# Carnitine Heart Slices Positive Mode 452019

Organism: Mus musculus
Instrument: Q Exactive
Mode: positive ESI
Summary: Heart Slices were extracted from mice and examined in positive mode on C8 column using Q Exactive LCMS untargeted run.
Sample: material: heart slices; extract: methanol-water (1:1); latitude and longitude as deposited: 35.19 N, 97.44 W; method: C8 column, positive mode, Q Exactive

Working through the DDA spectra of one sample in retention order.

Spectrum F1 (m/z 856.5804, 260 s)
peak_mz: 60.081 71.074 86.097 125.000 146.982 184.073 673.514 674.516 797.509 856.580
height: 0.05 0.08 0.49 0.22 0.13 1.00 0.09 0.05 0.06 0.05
annotation: [C3H10N+] - [C5H12N+] [C2H6O4P+] - [C5H15NO4P+] - - - [C50H83NO8P+ precursor]
[M+H]+ of PC 42:9, C50H82NO8P.

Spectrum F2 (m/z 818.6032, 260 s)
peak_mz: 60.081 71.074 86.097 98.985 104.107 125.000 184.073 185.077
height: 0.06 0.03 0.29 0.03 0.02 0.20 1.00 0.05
annotation: [C3H10N+] - [C5H12N+] - - [C2H6O4P+] [C5H15NO4P+] -
Level 3: PC O-40:7 | C48H84NO7P | [M+H]+.

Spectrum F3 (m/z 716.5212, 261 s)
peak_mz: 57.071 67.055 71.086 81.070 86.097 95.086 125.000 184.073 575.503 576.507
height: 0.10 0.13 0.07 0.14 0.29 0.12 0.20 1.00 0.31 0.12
annotation: [C4H9+] [C5H7+] [C5H11+] [C6H9+] [C5H12N+] [C7H11+] [C2H6O4P+] [C5H15NO4P+] [C37H67O4+ loss of C2H8NO4P] -
Composition C39H75NO8P+; not identified further.

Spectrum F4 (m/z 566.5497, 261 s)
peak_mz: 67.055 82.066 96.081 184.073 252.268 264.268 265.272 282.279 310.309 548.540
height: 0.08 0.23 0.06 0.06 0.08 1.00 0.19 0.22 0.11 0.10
annotation: [C5H7+] [C5H8N+] [C6H10N+] - [C17H34N+] [C18H34N+] - - - [C36H70NO2+ loss of H2O]
[M+H]+ of Cer 18:1;O2/18:0, C36H71NO3 (rule-based lipid annotation). Double-bond positions are not determined.

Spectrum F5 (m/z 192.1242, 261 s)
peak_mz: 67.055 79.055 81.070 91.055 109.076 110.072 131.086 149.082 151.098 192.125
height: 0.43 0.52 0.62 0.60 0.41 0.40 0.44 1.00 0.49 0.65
annotation: [C5H7+ loss of C4H7N5] [C6H7+ loss of C3H7N5] [C6H9+ loss of C3H5N5] - [C6H9N2+ loss of C3H5N3] [C5H8N3+ loss of C4H6N2] - [C7H9N4+ loss of C2H5N] [C7H11N4+ loss of C2H3N] [C9H14N5+ precursor]
Tentative composition C9H14N5+.

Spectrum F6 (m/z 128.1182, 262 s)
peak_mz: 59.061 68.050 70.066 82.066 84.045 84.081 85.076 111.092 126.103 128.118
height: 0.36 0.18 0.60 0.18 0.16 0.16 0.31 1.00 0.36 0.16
annotation: [C2H7N2+ loss of C4H7N] [C4H6N+ loss of C2H8N2] [C4H8N+ loss of C2H6N2] [C5H8N+ loss of CH6N2] - [C5H10N+ loss of CH4N2] [C4H9N2+ loss of C2H5N] [C6H11N2+ loss of NH3] - [C6H14N3+ precursor]
Composition C6H14N3+; not identified further.

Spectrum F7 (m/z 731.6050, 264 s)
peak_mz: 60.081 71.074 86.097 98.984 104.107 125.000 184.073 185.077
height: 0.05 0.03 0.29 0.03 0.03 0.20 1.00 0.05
annotation: [C3H10N+] - [C5H12N+] - - [C2H6O4P+] [C5H15NO4P+] -
Fragments are those of a sphingomyelin. Mass fits SM 36:1;O2, C41H83N2O6P, as [M+H]+.

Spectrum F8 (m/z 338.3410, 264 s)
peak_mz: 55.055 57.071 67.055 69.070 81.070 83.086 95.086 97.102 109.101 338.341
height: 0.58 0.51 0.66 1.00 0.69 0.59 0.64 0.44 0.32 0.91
annotation: [C4H7+] [C4H9+] [C5H7+] [C5H9+] [C6H9+] [C6H11+] [C7H11+] [C7H13+] [C8H13+] [C22H44NO+ precursor]
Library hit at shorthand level: FA 22:1 amide | C22H43NO | [M+H]+.

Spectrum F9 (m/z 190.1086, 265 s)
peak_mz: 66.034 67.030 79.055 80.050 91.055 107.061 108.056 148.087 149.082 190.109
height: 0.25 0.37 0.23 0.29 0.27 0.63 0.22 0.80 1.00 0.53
annotation: [C4H4N+ loss of C5H8N4] [C3H3N2+ loss of C6H9N3] [C6H7+ loss of C3H5N5] [C5H6N+ loss of C4H6N4] - [C6H7N2+ loss of C3H5N3] [C5H6N3+ loss of C4H6N2] [C8H10N3+ loss of CH2N2] [C7H9N4+ loss of C2H3N] [C9H12N5+ precursor]
Composition C9H12N5+; not identified further.

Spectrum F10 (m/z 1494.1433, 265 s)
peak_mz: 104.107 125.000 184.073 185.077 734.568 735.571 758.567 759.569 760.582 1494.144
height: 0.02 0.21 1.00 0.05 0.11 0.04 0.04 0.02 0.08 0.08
Unassigned.

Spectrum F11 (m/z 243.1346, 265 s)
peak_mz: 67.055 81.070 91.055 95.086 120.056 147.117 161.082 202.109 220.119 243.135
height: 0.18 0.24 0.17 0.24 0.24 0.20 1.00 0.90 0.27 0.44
annotation: [C5H7+ loss of C7H8N6] [C6H9+ loss of C6H6N6] [C7H7+ loss of C5H8N6] [C7H11+ loss of C5H4N6] [C6H6N3+ loss of C6H9N3] - [C8H9N4+ loss of C4H6N2] [C10H12N5+ loss of C2H3N] - [C12H15N6+ precursor]
Composition C12H15N6+; not identified further. This ion alone may not settle the call.

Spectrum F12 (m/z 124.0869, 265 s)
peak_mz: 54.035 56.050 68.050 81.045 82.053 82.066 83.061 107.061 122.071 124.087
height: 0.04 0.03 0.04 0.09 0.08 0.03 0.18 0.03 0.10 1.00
annotation: [C3H4N+ loss of C3H6N2] [C3H6N+ loss of C3H4N2] [C4H6N+ loss of C2H4N2] [C4H5N2+ loss of C2H5N] - [C5H8N+ loss of CH2N2] [C4H7N2+ loss of C2H3N] [C6H7N2+ loss of NH3] - [C6H10N3+ precursor]
Composition C6H10N3+; not identified further.

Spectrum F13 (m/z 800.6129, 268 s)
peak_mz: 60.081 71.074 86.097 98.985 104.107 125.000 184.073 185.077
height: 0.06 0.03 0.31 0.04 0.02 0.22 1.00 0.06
annotation: [C3H10N+] - [C5H12N+] - - [C2H6O4P+] [C5H15NO4P+] -
Composition C45H87NO8P+; not identified further.

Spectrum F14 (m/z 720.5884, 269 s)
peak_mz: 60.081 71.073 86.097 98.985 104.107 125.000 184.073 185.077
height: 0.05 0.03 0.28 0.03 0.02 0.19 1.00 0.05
annotation: [C3H10N+] - [C5H12N+] - - [C2H6O4P+] [C5H15NO4P+] -
ether phosphatidylcholine; PC O-32:0; C40H82NO7P; [M+H]+. Sum composition; the individual chains are not resolved.

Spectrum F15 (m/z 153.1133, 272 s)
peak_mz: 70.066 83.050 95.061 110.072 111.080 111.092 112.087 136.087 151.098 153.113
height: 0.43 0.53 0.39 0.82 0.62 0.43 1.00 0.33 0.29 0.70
annotation: [C4H8N+ loss of C3H5N3] - [C5H7N2+ loss of C2H6N2] [C5H8N3+ loss of C2H5N] - [C6H11N2+ loss of CH2N2] [C5H10N3+ loss of C2H3N] [C7H10N3+ loss of NH3] - [C7H13N4+ precursor]
Composition C7H13N4+; not identified further.

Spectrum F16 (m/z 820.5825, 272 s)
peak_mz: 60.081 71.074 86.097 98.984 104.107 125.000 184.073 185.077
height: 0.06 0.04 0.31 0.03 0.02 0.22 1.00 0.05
annotation: [C3H10N+] - [C5H12N+] - - [C2H6O4P+] [C5H15NO4P+] -
Composition C47H83NO8P+; not identified further.

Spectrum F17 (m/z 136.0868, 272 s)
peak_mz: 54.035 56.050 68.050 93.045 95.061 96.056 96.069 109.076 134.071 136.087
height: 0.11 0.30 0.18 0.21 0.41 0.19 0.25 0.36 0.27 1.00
annotation: [C3H4N+ loss of C4H6N2] [C3H6N+ loss of C4H4N2] [C4H6N+ loss of C3H4N2] [C5H5N2+ loss of C2H5N] [C5H7N2+ loss of C2H3N] [C4H6N3+ loss of C3H4] - [C6H9N2+ loss of HCN] - [C7H10N3+ precursor]
Composition C7H10N3+; not identified further.

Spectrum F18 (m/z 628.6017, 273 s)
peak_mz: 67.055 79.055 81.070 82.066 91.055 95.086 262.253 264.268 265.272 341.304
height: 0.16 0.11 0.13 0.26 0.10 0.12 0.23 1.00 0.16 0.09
annotation: [C5H7+] [C6H7+] [C6H9+] [C5H8N+] [C7H7+] [C7H11+] - - - -
ceramide; Cer 18:1;O2/24:2; C42H79NO3; [M+H-H2O]+. Double-bond positions are not determined.

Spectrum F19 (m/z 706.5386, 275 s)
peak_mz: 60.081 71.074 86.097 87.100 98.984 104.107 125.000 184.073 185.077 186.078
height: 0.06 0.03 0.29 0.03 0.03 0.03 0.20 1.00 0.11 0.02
annotation: [C3H10N+] - [C5H12N+] - - - [C2H6O4P+] [C5H15NO4P+] - -
Level 3: PC 30:0 | C38H76NO8P | [M+H]+. Only the total of carbons and double bonds is known.

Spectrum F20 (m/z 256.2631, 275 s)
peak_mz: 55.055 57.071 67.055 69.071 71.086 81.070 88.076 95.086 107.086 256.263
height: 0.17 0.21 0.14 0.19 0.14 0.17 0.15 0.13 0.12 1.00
annotation: [C4H7+] [C4H9+ loss of C12H25NO] [C5H7+ loss of C11H27NO] [C5H9+ loss of C11H25NO] [C5H11+ loss of C11H23NO] [C6H9+ loss of C10H25NO] - [C7H11+ loss of C9H23NO] [C8H11+ loss of C8H23NO] [C16H34NO+ precursor]
Composition C16H34NO+; not identified further.

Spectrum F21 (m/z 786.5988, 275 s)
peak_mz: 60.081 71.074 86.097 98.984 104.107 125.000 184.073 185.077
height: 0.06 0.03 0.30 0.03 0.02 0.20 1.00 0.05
annotation: [C3H10N+] - [C5H12N+] - - [C2H6O4P+] [C5H15NO4P+] -
[M+H]+ of PC 36:2, C44H84NO8P (rule-based lipid annotation).

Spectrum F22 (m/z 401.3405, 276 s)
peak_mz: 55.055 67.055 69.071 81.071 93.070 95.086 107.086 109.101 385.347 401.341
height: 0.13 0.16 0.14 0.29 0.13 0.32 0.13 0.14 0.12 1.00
annotation: [C4H7+] [C5H7+] [C5H9+] [C6H9+] [C7H9+] [C7H11+] [C8H11+] [C8H13+] - [C27H45O2+ precursor]
Ion C27H45O2+, likely [M+H]+ of C27H44O2; structure open. Likely class: Steroids and steroid derivatives.
Chance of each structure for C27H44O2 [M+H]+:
- 7-Oxocholesterol, CC(C)CCCC(C)C1CCC2C3C(=O)C=C4CC(O)CCC4(C)C3CCC12C (0.30)
- 7-Dehydrocholesterol 5,6-oxide, CC(C)CCCC(C)C1CCC2C3=CC4OC45CC(O)CCC5(C)C3CCC21C (0.08)
- C=C1CC(O)C(O)CC1=CC=C1CCCC2(C)C1CCC2C(C)CCCC(C)C (0.06)
- alfacalcidol, C=C1C(=CC=C2CCCC3(C)C2CCC3C(C)CCCC(C)C)CC(O)CC1O (0.06)
- CC(C)CCCC(C)C1CCC2C3CC(=O)C4C(=O)CCCC4(C)C3CCC12C (0.04)
- something else (0.46)

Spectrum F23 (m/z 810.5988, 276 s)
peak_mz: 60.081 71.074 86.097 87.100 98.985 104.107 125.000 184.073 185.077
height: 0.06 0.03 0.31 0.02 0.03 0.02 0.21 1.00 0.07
annotation: [C3H10N+] - [C5H12N+] - - - [C2H6O4P+] [C5H15NO4P+] -
Level 3: PC 38:4 | C46H84NO8P | [M+H]+.

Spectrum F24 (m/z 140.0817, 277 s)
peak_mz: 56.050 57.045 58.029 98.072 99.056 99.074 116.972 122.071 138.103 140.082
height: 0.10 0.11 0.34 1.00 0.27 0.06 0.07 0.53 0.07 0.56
annotation: [C3H6N+ loss of C3H4N2O] [C2H5N2+ loss of C4H5NO] [C2H4NO+ loss of C4H6N2] [C4H8N3+ loss of C2H2O] [C4H7N2O+ loss of C2H3N] - - [C6H8N3+ loss of H2O] - [C6H10N3O+ precursor]
Ion C6H10N3O+, likely [M+H]+ of C6H9N3O; structure open.

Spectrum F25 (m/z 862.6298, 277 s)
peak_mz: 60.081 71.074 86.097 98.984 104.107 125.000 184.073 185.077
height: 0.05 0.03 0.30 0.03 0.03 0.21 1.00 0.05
annotation: [C3H10N+] - [C5H12N+] - - [C2H6O4P+] [C5H15NO4P+] -
Level 3: PC 42:6 | C50H88NO8P | [M+H]+.

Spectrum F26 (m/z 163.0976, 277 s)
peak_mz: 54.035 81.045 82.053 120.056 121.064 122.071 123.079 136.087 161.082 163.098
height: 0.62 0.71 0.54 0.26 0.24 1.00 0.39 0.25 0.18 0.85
annotation: [C3H4N+ loss of C5H7N3] [C4H5N2+ loss of C4H6N2] - [C6H6N3+ loss of C2H5N] [C6H7N3+•] [C6H8N3+ loss of C2H3N] [C6H9N3+•] [C7H10N3+ loss of HCN] - [C8H11N4+ precursor]
Composition C8H11N4+; not identified further.

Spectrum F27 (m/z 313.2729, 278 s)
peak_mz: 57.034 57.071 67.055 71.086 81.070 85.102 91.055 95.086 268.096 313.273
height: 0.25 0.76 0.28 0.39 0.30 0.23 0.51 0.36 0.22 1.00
annotation: [C3H5O+] [C4H9+] [C5H7+] [C5H11+] [C6H9+] [C6H13+] [C7H7+] [C7H11+] - [C19H37O3+ precursor]
Composition C19H37O3+; not identified further. Likely class: Glycerolipids. May be an in-source fragment.

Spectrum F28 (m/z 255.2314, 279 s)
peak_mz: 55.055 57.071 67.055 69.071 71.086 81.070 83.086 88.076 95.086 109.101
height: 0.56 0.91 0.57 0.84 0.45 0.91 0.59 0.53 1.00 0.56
annotation: [C4H7+] [C4H9+ loss of C12H22O2] [C5H7+ loss of C11H24O2] [C5H9+ loss of C11H22O2] [C5H11+ loss of C11H20O2] [C6H9+ loss of C10H22O2] [C6H11+ loss of C10H20O2] - [C7H11+ loss of C9H20O2] [C8H13+ loss of C8H18O2]
Composition C16H31O2+; not identified further.

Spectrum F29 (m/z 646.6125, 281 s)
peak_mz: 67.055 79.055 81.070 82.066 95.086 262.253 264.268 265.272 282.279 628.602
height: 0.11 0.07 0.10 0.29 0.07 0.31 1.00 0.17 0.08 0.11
annotation: [C5H7+] [C6H7+] [C6H9+] [C5H8N+] [C7H11+] [C18H32N+] [C18H34N+] - [C18H36NO+] [C42H78NO2+ loss of H2O]
ceramide; Cer 42:3;O2; C42H79NO3; [M+H]+.

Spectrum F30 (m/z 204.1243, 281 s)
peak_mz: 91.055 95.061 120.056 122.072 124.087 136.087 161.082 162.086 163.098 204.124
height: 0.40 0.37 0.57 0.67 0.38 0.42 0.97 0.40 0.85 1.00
annotation: [C7H7+ loss of C3H7N5] [C5H7N2+ loss of C5H7N3] [C6H6N3+ loss of C4H8N2] [C6H8N3+ loss of C4H6N2] [C6H10N3+ loss of C4H4N2] [C7H10N3+ loss of C3H4N2] [C8H9N4+ loss of C2H5N] - [C8H11N4+ loss of C2H3N] [C10H14N5+ precursor]
Composition C10H14N5+; not identified further.

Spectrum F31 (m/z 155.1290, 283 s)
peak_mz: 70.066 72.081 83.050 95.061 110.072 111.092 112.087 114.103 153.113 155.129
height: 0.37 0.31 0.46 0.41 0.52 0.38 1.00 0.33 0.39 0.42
annotation: [C4H8N+ loss of C3H7N3] [C4H10N+ loss of C3H5N3] - [C5H7N2+ loss of C2H8N2] [C5H8N3+ loss of C2H7N] [C6H11N2+ loss of CH4N2] [C5H10N3+ loss of C2H5N] [C5H12N3+ loss of C2H3N] - [C7H15N4+ precursor]
Composition C7H15N4+; not identified further.

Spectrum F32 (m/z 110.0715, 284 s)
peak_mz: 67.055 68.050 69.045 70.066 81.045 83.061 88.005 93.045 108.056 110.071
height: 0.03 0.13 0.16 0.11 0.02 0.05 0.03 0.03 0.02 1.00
annotation: - [C4H6N+ loss of CH2N2] [C3H5N2+ loss of C2H3N] [C4H8N+ loss of CN2] [C4H5N2+ loss of CH3N] [C4H7N2+ loss of HCN] - [C5H5N2+ loss of NH3] - -
Composition C5H8N3+; not identified further.

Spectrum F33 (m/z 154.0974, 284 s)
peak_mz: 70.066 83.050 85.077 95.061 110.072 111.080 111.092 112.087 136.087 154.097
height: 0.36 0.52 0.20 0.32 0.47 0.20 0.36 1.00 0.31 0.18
annotation: [C4H8N+ loss of C3H4N2O] [C5H7O+ loss of C2H5N3] [C4H9N2+ loss of C3H3NO] [C5H7N2+ loss of C2H5NO] [C5H8N3+ loss of C2H4O] - [C6H11N2+ loss of HNCO] [C5H10N3+ loss of C2H2O] [C7H10N3+ loss of H2O] [C7H12N3O+ precursor]
Composition C7H12N3O+; not identified further.

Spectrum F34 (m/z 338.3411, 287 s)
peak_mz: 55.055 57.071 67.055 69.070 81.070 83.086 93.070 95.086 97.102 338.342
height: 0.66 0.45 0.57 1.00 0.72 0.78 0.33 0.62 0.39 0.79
annotation: [C4H7+] [C4H9+] [C5H7+] [C5H9+] [C6H9+] [C6H11+] [C7H9+] [C7H11+] [C7H13+] [C22H44NO+ precursor]
C22H43NO, seen as [M+H]+: FA 22:1 amide. Double-bond position and branching are not determined.

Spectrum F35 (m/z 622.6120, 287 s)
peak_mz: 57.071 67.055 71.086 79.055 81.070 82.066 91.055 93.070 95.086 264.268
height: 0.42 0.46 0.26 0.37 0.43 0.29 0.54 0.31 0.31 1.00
annotation: [C4H9+] [C5H7+] [C5H11+] [C6H7+] [C6H9+] [C5H8N+] [C7H7+] [C7H9+] [C7H11+] -
[M+H]+ of Cer 18:1;O2/22:0, C40H79NO3 (rule-based lipid annotation).

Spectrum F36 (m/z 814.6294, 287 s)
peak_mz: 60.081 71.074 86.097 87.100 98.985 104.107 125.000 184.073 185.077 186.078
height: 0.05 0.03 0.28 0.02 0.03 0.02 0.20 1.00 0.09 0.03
annotation: [C3H10N+] - [C5H12N+] - - - [C2H6O4P+] [C5H15NO4P+] - -
Level 3: PC 38:2 | C46H88NO8P | [M+H]+. Only the total of carbons and double bonds is known.

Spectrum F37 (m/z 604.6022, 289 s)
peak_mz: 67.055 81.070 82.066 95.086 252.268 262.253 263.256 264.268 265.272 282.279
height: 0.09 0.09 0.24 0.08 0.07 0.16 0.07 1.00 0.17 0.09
annotation: [C5H7+] [C6H9+] [C5H8N+] [C7H11+] [C17H34N+] [C18H32N+] - [C18H34N+] - -
Level 3: Cer 18:1;O2/22:0 | C40H79NO3 | [M+H-H2O]+.

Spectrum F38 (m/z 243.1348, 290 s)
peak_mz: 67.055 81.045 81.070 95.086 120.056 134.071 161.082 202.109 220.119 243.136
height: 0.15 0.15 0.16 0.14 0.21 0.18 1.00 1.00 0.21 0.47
annotation: [C5H7+ loss of C7H8N6] [C4H5N2+ loss of C8H10N4] [C6H9+ loss of C6H6N6] [C7H11+ loss of C5H4N6] [C6H6N3+ loss of C6H9N3] [C7H8N3+ loss of C5H7N3] [C8H9N4+ loss of C4H6N2] [C10H12N5+ loss of C2H3N] - [C12H15N6+ precursor]
Composition C12H15N6+; not identified further. This ion alone may not settle the call.
